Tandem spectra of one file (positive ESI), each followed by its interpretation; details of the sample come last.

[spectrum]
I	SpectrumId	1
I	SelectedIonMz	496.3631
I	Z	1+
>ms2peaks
140.0709, 31
158.0812, 33 "C7H12NO3+"
198.1850, 100 "C12H24NO+"
238.1787, 46
252.1951, 33 "C15H26NO2+"
270.2070, 29 "C15H28NO3+"
342.2290, 35
406.3315, 67 "C25H44NO3+ (C3H6O3 lost)"
412.3950, 85
494.4016, 43
Call: Composition C28H50NO6+; not identified further. It comes off at 8.2 min.

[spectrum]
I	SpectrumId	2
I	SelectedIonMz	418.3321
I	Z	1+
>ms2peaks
98.0600, 53 "C5H8NO+"
107.0858, 21 "C8H11+"
109.1005, 27 "C8H13+"
149.1319, 25 "C11H17+"
290.2096, 23
372.3243, 44
389.0857, 67
400.3214, 100 "C26H42NO2+ (H2O lost)"
401.3264, 27
418.3323, 92 "C26H44NO3+ precursor"
Call: Composition C26H44NO3+; not identified further. It comes off at 8.3 min.

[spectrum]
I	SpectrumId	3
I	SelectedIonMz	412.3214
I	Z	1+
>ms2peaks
81.0699, 4 "C6H9+"
93.0699, 5 "C7H9+"
109.1013, 6 "C8H13+"
121.0650, 100 "C8H9O+"
122.0674, 11
123.1169, 4 "C9H15+"
149.1340, 9
152.1071, 33 "C9H14NO+"
163.1462, 4
412.3199, 10 "C27H42NO2+ precursor"
Call: Composition C27H42NO2+; not identified further. It comes off at 8.4 min.

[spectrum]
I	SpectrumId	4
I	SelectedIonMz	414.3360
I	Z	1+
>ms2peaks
103.0562, 3
121.0645, 100 "C8H9O+"
122.0678, 8
152.1068, 30 "C9H14NO+"
389.0912, 6
414.3348, 32 "C27H44NO2+ precursor"
Call: C27H44NO2+; most likely C27H43NO2 as [M+H]+. No structure assigned. It comes off at 8.7 min.

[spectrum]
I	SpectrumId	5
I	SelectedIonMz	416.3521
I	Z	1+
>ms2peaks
93.0704, 3
103.0550, 4 "C8H7+"
121.0648, 100 "C8H9O+"
122.0681, 10
152.1065, 36 "C9H14NO+"
153.1109, 5
389.0897, 10
416.3515, 34 "C27H46NO2+ precursor"
Call: C27H46NO2+; most likely C27H45NO2 as [M+H]+. No structure assigned. It comes off at 9.1 min.

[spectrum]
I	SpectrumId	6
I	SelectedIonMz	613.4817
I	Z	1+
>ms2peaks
109.1017, 11 "C8H13+"
135.1169, 11 "C10H15+"
147.1167, 12 "C11H15+"
149.1309, 11
259.2046, 12 "C18H27O+"
261.2207, 19 "C18H29O+"
335.2576, 43 "C21H35O3+"
337.2735, 15 "C21H37O3+"
595.4727, 17 "C39H63O4+ (H2O lost)"
613.4836, 100 "C39H65O5+ precursor"
Call: Composition C39H65O5+; not identified further. It comes off at 9.6 min.

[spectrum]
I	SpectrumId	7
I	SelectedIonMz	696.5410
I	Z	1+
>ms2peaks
250.2518, 9 "C17H32N+"
262.2532, 100 "C18H32N+"
263.2560, 17
280.2641, 10 "C18H34NO+"
516.4761, 23 "C34H62NO2+"
517.4836, 7 "C31H65O5+"
518.4914, 8 "C34H64NO2+"
573.4888, 9 "C37H65O4+"
575.5036, 13 "C37H67O4+"
696.5396, 7 "C40H74NO8+ precursor"
Call: C40H74NO8+; most likely C40H73NO8 as [M+H]+. No structure assigned. Class: Sphingolipids. It comes off at 10.0 min.

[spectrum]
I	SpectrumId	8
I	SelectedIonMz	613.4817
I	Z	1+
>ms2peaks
121.1017, 15 "C9H13+"
133.1015, 11 "C10H13+"
147.1161, 13 "C11H15+"
252.1978, 12
259.2057, 11 "C18H27O+"
261.2214, 22 "C18H29O+"
335.2584, 38 "C21H35O3+"
337.2724, 18 "C21H37O3+"
595.4703, 22 "C39H63O4+ (H2O lost)"
613.4847, 100 "C39H65O5+ precursor"
Call: C39H65O5+; most likely C39H64O5 as [M+H]+. No structure assigned. It comes off at 10.1 min.

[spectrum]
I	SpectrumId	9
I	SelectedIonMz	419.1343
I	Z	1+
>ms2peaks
328.0555, 6
361.0925, 17 "C18H17O8+ (C3H6O lost)"
362.0927, 7
371.0803, 12
374.0585, 7
389.0865, 100 "C19H17O9+ (C2H6 lost)"
390.0884, 26
403.0982, 6
404.1087, 17 "C20H20O9+•"
419.1364, 33 "C21H23O9+ precursor"
Call: Level 2: Gardenin A | C21H22O9 | [M+H]+ | c1(OC)c(OC)c(OC)c(O)c2c(=O)cc(-c3cc(OC)c(OC)c(OC)c3)oc12. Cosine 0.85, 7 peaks. It comes off at 10.3 min.

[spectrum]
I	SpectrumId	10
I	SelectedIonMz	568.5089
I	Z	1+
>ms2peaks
121.0644, 100 "C8H9O+"
122.0675, 9
136.0756, 4
138.0914, 42 "C8H12NO+"
139.0953, 6
566.4954, 4
568.5079, 50 "C38H66NO2+ precursor"
Call: C38H66NO2+; most likely C38H65NO2 as [M+H]+. No structure assigned. It comes off at 10.3 min.

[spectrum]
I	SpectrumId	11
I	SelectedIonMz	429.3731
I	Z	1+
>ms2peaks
137.0954, 6 "C9H13O+"
149.0956, 16 "C10H13O+"
163.1113, 17 "C11H15O+"
165.0907, 100 "C10H13O2+"
166.0936, 13
177.0910, 19 "C11H13O2+"
191.1071, 17 "C12H15O2+"
205.1227, 19 "C13H17O2+"
219.1372, 12 "C14H19O2+"
429.3717, 14 "C29H49O2+ precursor"
Call: Composition C29H49O2+; not identified further. Class: Prenol lipids. It comes off at 10.7 min.
Ranked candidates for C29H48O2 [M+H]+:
- Cc1c(C)c2c(c(C)c1O)CCC(C)(C=CCC(C)CCCC(C)CCCC(C)C)O2 0.26
- something else 0.74

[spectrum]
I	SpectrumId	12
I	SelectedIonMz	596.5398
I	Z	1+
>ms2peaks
121.0646, 100 "C8H9O+"
122.0674, 8
136.0751, 4
138.0911, 42 "C8H12NO+"
139.0938, 5
594.5263, 10
596.5409, 48 "C40H70NO2+ precursor"
Call: C40H70NO2+; most likely C40H69NO2 as [M+H]+. No structure assigned. It comes off at 10.8 min.

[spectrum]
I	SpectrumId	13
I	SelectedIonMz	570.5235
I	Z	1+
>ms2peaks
121.0647, 100 "C8H9O+"
122.0679, 8
138.0910, 45 "C8H12NO+"
139.0920, 3
433.4407, 3
570.5256, 74 "C38H68NO2+ precursor"
Call: C38H68NO2+; most likely C38H67NO2 as [M+H]+. No structure assigned. Class: Phenols. It comes off at 12.0 min.

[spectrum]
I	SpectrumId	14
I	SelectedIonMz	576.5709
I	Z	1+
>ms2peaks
166.1582, 24 "C11H20N+"
280.3002, 22 "C19H38N+"
322.3480, 37
323.3543, 100
324.3569, 24
404.4247, 63 "C28H54N+"
422.4355, 39 "C28H56NO+"
558.5610, 90 "C38H72NO+ (H2O lost)"
559.5651, 41
576.5707, 68 "C38H74NO2+ precursor"
Call: Level 4: C38H74NO2+. It comes off at 12.0 min.

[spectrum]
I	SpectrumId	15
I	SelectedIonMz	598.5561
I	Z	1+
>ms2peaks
121.0644, 100 "C8H9O+"
122.0683, 7
138.0910, 44 "C8H12NO+"
139.0954, 4
596.5399, 3
598.5552, 76 "C40H72NO2+ precursor"
Call: Formula only (level 4): ion C40H72NO2+; adduct uncertain. It comes off at 12.9 min.

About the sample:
Source given for the study: food metagenome
Mass spectrometer: maXis
Extract: ethanol
Method: dilution 1x
Material: polluted grapefruit outer skin, washed, unexposed to air
Study: GFOP - Food - Plate16 fruit/veg
MassIVE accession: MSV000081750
